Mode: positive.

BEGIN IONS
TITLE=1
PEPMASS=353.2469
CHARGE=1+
143.085 103 C11H11+
145.100 120 C11H13+
155.085 49 C12H11+
157.100 128 C12H13+
169.099 81 C13H13+
170.107 77 C13H14+•
171.115 56 C13H15+
181.099 45
182.108 45 C14H14+•
183.117 91 C14H15+
184.121 56
185.131 67 C14H17+
196.124 71 C15H16+•
199.147 54 C15H19+
209.131 88 C16H17+
225.161 113
227.142 62 C16H19O+
235.145 99
245.153 363 C16H21O2+
253.159 115 C18H21O+
271.168 322 C18H23O2+
272.173 57
285.185 90 C19H25O2+
297.184 152 C20H25O2+
317.224 164 C24H29+
335.237 239 C24H31O+
336.239 79
353.246 999 precursor
END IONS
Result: The ion is C24H33O2+. Likely class: Steroids and steroid derivatives. May be an in-source fragment. RT 4.4 min.

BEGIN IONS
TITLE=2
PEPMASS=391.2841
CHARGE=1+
121.101 79 C9H13+
122.041 74
154.092 74
157.102 143
159.117 104
161.131 79 C12H17+
163.083 74
167.087 76
183.127 92
185.131 113 C14H17+
199.147 123 C15H19+
213.166 134
235.168 136 C15H23O2+
249.080 81
255.220 83
271.174 132
279.059 95
337.250 247 C24H33O+
353.085 76
353.259 106
355.260 999 C24H35O2+
356.261 229
360.026 81
371.262 79
372.235 88
373.276 682
374.281 301
389.255 148
END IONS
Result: The ion is C24H39O4+. RT 4.4 min.

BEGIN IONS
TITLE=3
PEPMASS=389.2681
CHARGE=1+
133.100 54 C10H13+
157.100 42 C12H13+
175.111 42 C12H15O+
183.114 44
193.122 62 C12H17O2+
195.136 55 C12H19O2+
197.132 56 C15H17+
199.148 43 C15H19+
209.132 45 C16H17+
211.146 44 C16H19+
215.142 39
225.163 45 C17H21+
227.143 65 C16H19O+
235.148 42
245.153 147 C16H21O2+
253.159 48
271.168 126 C18H23O2+
297.185 40
311.200 55 C21H27O2+
317.226 100 C24H29+
335.236 366 C24H31O+
336.239 88
353.247 999 C24H33O2+
354.251 242
369.242 42
371.257 578 C24H35O3+
372.261 144
389.268 734 precursor
END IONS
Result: The ion is C24H37O4+. RT 4.4 min.

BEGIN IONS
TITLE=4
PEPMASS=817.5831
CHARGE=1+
213.164 46 C16H21+
245.153 35
337.252 38
355.263 999 C24H35O2+
356.266 253
357.270 38
373.274 559 C24H37O3+
374.277 154
391.284 43 C24H39O4+
799.571 62 C48H79O9+
800.575 40
817.583 204 precursor
END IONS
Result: The ion is C48H81O10+. Likely class: Steroids and steroid derivatives. RT 4.7 min.

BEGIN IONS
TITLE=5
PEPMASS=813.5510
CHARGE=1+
225.163 36
227.143 39
235.147 41 C18H19+
245.152 121 C16H21O2+
253.157 57 C18H21O+
271.168 155 C18H23O2+
285.184 33
297.184 51 C20H25O2+
311.201 38
317.226 87 C24H29+
335.237 290 C24H31O+
336.239 74
353.246 999 C24H33O2+
354.251 247
355.258 41
371.257 394 C24H35O3+
372.261 100
389.268 623 C24H37O4+
390.271 214
407.277 77 C24H39O5+
795.536 55 C48H75O9+
813.551 267 precursor
END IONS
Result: The ion is C48H77O10+. RT 4.5 min.

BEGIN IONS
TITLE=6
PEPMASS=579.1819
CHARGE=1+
89.059 28 C4H9O2+
116.069 34
180.081 51
226.084 73 C14H12NO2+
271.085 143 C18H11N2O+
299.064 220 C15H11N2O5+
300.071 61 C12H14NO8+
306.164 30
315.129 26
317.076 497 C15H13N2O6+
318.077 46
341.111 58 C18H17N2O5+
347.124 26 C17H19N2O6+
357.141 26
361.104 421
362.107 148
363.098 40
381.718 26
403.148 216 C20H23N2O7+
436.724 25
527.305 26
537.150 25
546.192 36
558.763 43
570.773 24
573.294 31
577.231 26
579.181 999 precursor
END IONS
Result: Ion C26H31N2O13+, likely [M+H]+ of C26H30N2O13; structure open. RT 4.1 min.
Ranked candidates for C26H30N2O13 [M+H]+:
- Cc1nc(C)c(C(=O)OC(C)C)c(-c2cccc([N+](=O)[O-])c2)c1C(=O)OCCOC1OC(C(=O)O)C(O)C(O)C1O (in silico), p=0.19
- something else, p=0.81

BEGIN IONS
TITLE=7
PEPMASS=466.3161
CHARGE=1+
133.101 49
145.101 32
157.102 41
158.080 48 C7H12NO3+ (*C(C)CCC(=O)NCC(=O)O)
159.115 39
183.115 31
185.134 30
199.148 72 C15H19+
211.146 37 C16H19+
213.162 60 C16H21+
227.142 67 C16H19O+
227.177 36 C17H23+
319.240 62 C24H31+
337.253 343 C24H33O+
338.253 75 C16H36NO6+
412.284 999 C26H38NO3+
413.287 248
414.291 43
430.295 716 C26H40NO4+
431.300 199
432.301 34
448.306 170 C26H42NO5+
449.311 57
466.316 166 precursor
END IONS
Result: [M+H]+, C26H43NO6, CC(CCC(=O)NCC(=O)O)C1CCC2C3C(O)CC4CC(O)CCC4(C)C3CC(O)C12C, glycocholic acid [level 2]. RT 4.4 min.

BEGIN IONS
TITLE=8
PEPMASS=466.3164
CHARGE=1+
76.038 39
133.101 34
147.117 35
158.080 60 C7H12NO3+ (*C(C)CCC(=O)NCC(=O)O)
159.114 53
173.132 40 C13H17+
199.147 45 C15H19+
201.164 36 C15H21+
209.131 50 C16H17+
213.162 77 C16H21+
223.146 32
225.163 53 C17H21+
227.144 82
229.155 33
241.157 31 C17H21O+
295.241 35
319.241 72 C24H31+
337.253 207 C24H33O+
338.255 64
412.284 641 C26H38NO3+
413.286 175
414.295 48
430.295 999 C26H40NO4+
431.298 266
432.299 32
448.307 143
449.312 39
466.315 106 precursor
END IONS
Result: glycocholic acid, C26H43NO6, [M+H]+, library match (level 2). SMILES C(=O)(O)CNC(=O)CCC(C)C1CCC2C3C(O)CC4CC(O)CCC4(C)C3CC(O)C12C. RT 4.3 min.

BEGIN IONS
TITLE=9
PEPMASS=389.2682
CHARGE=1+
133.102 35
145.100 42 C11H13+
157.101 49 C12H13+
175.111 39
183.116 38
185.132 33
193.122 64 C12H17O2+
195.136 43 C12H19O2+
197.131 53 C15H17+
209.131 50 C16H17+
211.148 34
225.163 39
227.143 58 C16H19O+
243.137 39
245.153 151 C16H21O2+
253.157 46
271.169 108 C18H23O2+
307.243 37
311.201 53 C21H27O2+
317.226 82 C24H29+
335.237 420 C24H31O+
336.240 104
353.247 999 C24H33O2+
354.251 254
369.240 40
371.258 589 C24H35O3+
372.261 134
389.268 752 precursor
END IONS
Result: The ion is C24H37O4+. Likely class: Steroids and steroid derivatives. May be an in-source fragment of scan 5. RT 4.5 min.

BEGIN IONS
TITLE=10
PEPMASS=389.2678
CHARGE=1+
85.025 86
135.114 100
159.117 131 C12H15+
160.117 89
173.131 135
183.117 96
185.129 105
195.141 86
197.132 91 C15H17+
199.114 98
223.073 86
223.148 91
227.179 107 C17H23+
231.135 89
253.194 89 C19H25+
304.154 84
304.799 89
311.313 84
317.221 107
335.237 458 C24H31O+
351.232 273
353.247 779 C24H33O2+
354.238 89
369.241 91
371.256 838 C24H35O3+
372.259 222
387.264 107
389.264 999 precursor
END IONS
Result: The ion is C24H37O4+. Likely class: Steroids and steroid derivatives. RT 4.2 min.
Ranked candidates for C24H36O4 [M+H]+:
- 3,12-Diketocholanic acid, CC(CCC(=O)O)C1CCC2C3CCC4CC(=O)CCC4(C)C3CC(=O)C12C, p=0.24
- 7alpha-hydroxy-3-oxochol-4-en-24-oate, CC(CCC(=O)O)C1CCC2C3C(O)CC4=CC(=O)CCC4(C)C3CCC12C, p=0.06
- 3beta-Hydroxy-11-oxo-5beta-chol-8-en-24-oic Acid, CC(CCC(=O)O)C1CCC2C3=C(C(=O)CC21C)C1(C)CCC(O)CC1CC3, p=0.05
- 3,7-Diketocholanic acid, CC(CCC(=O)O)C1CCC2C3C(=O)CC4CC(=O)CCC4(C)C3CCC12C, p=0.03
- 3beta-Hydroxy-7-oxochol-5-en-24-oic Acid, CC(CCC(=O)O)C1CCC2C3C(=O)C=C4CC(O)CCC4(C)C3CCC12C, p=0.03
- something else, p=0.59

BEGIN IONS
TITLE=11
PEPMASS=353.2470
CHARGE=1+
143.085 97 C11H11+
145.100 114 C11H13+
157.100 65 C12H13+
169.101 112 C13H13+
170.108 76 C13H14+•
171.116 68 C13H15+
183.117 72
185.132 93 C14H17+
195.116 44 C15H15+
196.126 50
199.147 70 C15H19+
209.130 98 C16H17+
210.139 49 C16H18+•
225.161 73 C17H21+
227.142 92 C16H19O+
235.149 109
245.152 232 C16H21O2+
246.156 47
253.159 137
271.168 385 C18H23O2+
272.172 73
285.185 89 C19H25O2+
297.185 84 C20H25O2+
311.200 54 C21H27O2+
317.227 111
335.236 234 C24H31O+
336.239 53
353.247 999 precursor
END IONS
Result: The ion is C24H33O2+. Likely class: Steroids and steroid derivatives. May be an in-source fragment. RT 4.5 min.

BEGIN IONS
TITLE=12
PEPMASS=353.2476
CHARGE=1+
143.085 135 C11H11+
145.102 123
159.116 61 C12H15+
169.100 102 C13H13+
170.106 57
171.115 142 C13H15+
183.113 81
184.123 67 C14H16+•
185.132 167 C14H17+
196.122 115
209.133 154
210.140 70
223.145 57
225.163 69 C17H21+
227.143 102 C16H19O+
235.147 134 C18H19+
237.155 56
243.137 70 C16H19O2+
245.152 381 C16H21O2+
253.156 124 C18H21O+
271.170 267
272.168 72
285.184 74 C19H25O2+
297.186 204
311.205 71
317.230 140
335.236 261 C24H31O+
353.245 999 precursor
END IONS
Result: The ion is C24H33O2+. May be an in-source fragment. RT 4.5 min.

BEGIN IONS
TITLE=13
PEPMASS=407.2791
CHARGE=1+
145.100 92 C11H13+
147.116 88 C11H15+
159.117 59
171.118 45
173.129 47
185.134 53
197.133 93
199.145 91
200.155 55
209.131 44
213.163 138 C16H21+
227.145 45
243.135 212
244.140 45
245.154 98 C16H21O2+
271.169 104
307.242 204 C23H31+
311.197 49
325.253 64
335.236 167
353.247 999 C24H33O2+
354.251 184
369.250 46
371.258 360 C24H35O3+
372.262 77
389.267 486
390.271 197
407.278 188 precursor
END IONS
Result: C24H38O5, [M+H]+: 3-alpha-7-beta-12-keto or an isomer (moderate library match). CC(CCC(=O)O)C1CCC2C3C(O)CC4CC(O)CCC4(C)C3CC(=O)C12C. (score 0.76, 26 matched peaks). RT 4.5 min.

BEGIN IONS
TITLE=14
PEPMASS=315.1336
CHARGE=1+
182.097 64
197.105 53 C13H13N2+
199.125 78
210.091 100 C14H12NO+
211.088 73
212.093 157 C13H12N2O+•
213.101 70 C13H13N2O+
214.105 30
224.105 49 C15H14NO+
225.101 48 C14H13N2O+
227.117 404 C14H15N2O+
228.121 97
239.121 33
241.132 44 C15H17N2O+
254.108 62
255.113 198 C15H15N2O2+
256.117 49
269.129 180
270.125 101
271.114 34
272.112 69
273.113 48
287.137 402 C16H19N2O3+
288.144 76
297.122 484 C17H17N2O3+
298.128 86 C17H18N2O3+•
299.139 173
315.133 999 precursor
END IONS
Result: The ion is C17H19N2O4+. RT 4.1 min.

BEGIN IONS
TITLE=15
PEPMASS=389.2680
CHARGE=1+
133.101 39
143.085 32
145.100 40
157.101 37
169.100 33
171.116 32
183.115 42 C14H15+
193.121 71 C12H17O2+
195.137 42 C12H19O2+
197.132 44 C15H17+
199.147 36
209.132 43 C16H17+
225.162 38
227.141 46 C16H19O+
245.152 130 C16H21O2+
253.157 38
271.168 122 C18H23O2+
297.185 32
311.199 43 C21H27O2+
317.226 81 C24H29+
335.237 395 C24H31O+
336.240 84
353.247 999 C24H33O2+
354.251 211
369.243 32
371.257 575 C24H35O3+
372.261 127
389.269 705 precursor
END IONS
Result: The ion is C24H37O4+. Likely class: Steroids and steroid derivatives. RT 4.5 min.

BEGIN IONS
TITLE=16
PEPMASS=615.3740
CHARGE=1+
129.090 60 C7H13O2+
159.117 33
199.150 31
213.164 39
229.192 32
241.202 32
253.194 43 C19H25+
254.198 32
281.224 37
299.140 36
323.273 39
349.287 93
367.301 182
368.303 43
385.309 999 C26H41O2+
386.315 279
387.317 33
403.319 513 C26H43O3+
404.324 218
421.332 124
439.346 41
543.330 37
544.331 36
561.343 104
579.352 176 C32H51O9+
580.356 75
613.342 205
END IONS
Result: Ion C32H55O11+, likely [M+H]+ of C32H54O11; structure open. RT 4.3 min.

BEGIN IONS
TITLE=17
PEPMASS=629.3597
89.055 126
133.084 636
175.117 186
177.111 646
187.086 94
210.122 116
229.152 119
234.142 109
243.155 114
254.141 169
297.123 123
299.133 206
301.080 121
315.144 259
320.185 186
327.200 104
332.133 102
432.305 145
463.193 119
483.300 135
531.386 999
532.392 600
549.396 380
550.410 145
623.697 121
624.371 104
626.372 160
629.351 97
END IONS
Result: Not annotated. RT 4.1 min.

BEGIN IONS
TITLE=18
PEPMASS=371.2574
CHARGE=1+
93.069 72 C7H9+
129.068 56
137.095 43 C9H13O+
143.084 74 C11H11+
145.101 45 C11H13+
149.096 54 C10H13O+
159.114 69
163.110 51
169.102 66
171.115 41
185.131 87 C14H17+
193.122 59 C12H17O2+
197.131 84 C15H17+
205.120 42
211.151 57
227.139 104
237.160 74
241.157 86 C17H21O+
293.185 40
311.202 68
317.227 57
335.234 423 C24H31O+
336.237 83
353.247 999 C24H33O2+
354.249 194
355.263 43
369.235 57
371.257 881 precursor
END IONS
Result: The ion is C24H35O3+. RT 4.5 min.

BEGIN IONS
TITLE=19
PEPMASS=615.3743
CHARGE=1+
129.090 94 C7H13O2+
135.112 36
141.017 61 C6H5O4+
147.114 46
171.115 50 C13H15+
173.133 38
213.166 43
253.193 36
254.203 36
349.289 97
367.299 113
368.305 40
385.310 999 C26H41O2+
386.314 187
403.319 547 C26H43O3+
404.324 177
405.325 44
421.329 81 C26H45O4+
422.327 34
439.340 107 C26H47O5+
543.329 38
561.344 148
562.346 40
579.354 171
580.346 33
613.280 35
613.344 391
END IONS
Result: Ion C32H55O11+, likely [M+H]+ of C32H54O11; structure open. Likely class: Steroids and steroid derivatives. RT 4.3 min.

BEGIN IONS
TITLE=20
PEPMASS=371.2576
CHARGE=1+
109.101 12 C8H13+
119.086 15 C9H11+
123.080 14 C8H11O+
131.084 16
135.115 17
145.099 28
147.115 12 C11H15+
159.117 25 C12H15+
171.118 12
183.115 13
185.131 34 C14H17+
195.116 21 C15H15+
209.131 13 C16H17+
211.147 17 C16H19+
237.165 28
245.151 33
247.168 32 C16H23O2+
259.168 23 C17H23O2+
265.196 38
317.225 16 C24H29+
324.207 13
335.235 65 C24H31O+
338.220 14
353.174 13
353.247 175 C24H33O2+
354.250 50
355.257 16
371.258 999 precursor
END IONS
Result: The ion is C24H35O3+. May be an in-source fragment. RT 4.7 min.

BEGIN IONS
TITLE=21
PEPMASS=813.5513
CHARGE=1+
185.132 32
197.129 39
209.131 43 C16H17+
223.147 39
227.143 45
243.137 44 C16H19O2+
245.152 135 C16H21O2+
253.156 48 C18H21O+
259.169 31
271.168 150 C18H23O2+
272.170 35
285.179 36
297.183 51 C20H25O2+
307.241 33
317.227 78
335.236 277 C24H31O+
336.240 69
353.247 999 C24H33O2+
354.251 318
355.256 40
371.257 487 C24H35O3+
372.261 122
389.267 643 C24H37O4+
390.273 129
407.278 303 C24H39O5+
408.282 57
795.539 56 C48H75O9+
813.549 231 precursor
END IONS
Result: The ion is C48H77O10+. RT 4.5 min.

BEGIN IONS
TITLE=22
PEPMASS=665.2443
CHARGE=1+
158.076 105 C8H10F2N+
162.057 93
177.122 85 C7H17N2O3+
188.072 210
189.107 139
201.105 121
205.095 234
232.084 163
233.087 226
269.092 109
291.100 139
299.142 129
315.099 360
315.134 999
316.136 129
317.140 95
325.162 87
333.110 794
334.119 131
335.109 103
351.108 119
401.181 101
443.139 173
444.146 93
471.167 105
511.196 137
647.237 161 C28H33F2N8O8+
663.402 133
END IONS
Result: Formula only (level 4): C28H34F2N8O9, [M+H]+. RT 4.2 min.

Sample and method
Organism or sample type: Homo sapiens
Acquired on: maXis impact HD
Study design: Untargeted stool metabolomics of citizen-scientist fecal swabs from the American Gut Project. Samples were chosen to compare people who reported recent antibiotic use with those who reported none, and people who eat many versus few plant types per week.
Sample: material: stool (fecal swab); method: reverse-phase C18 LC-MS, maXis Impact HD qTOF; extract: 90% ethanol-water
Dataset: American Gut Phase 1 - Metabolomics
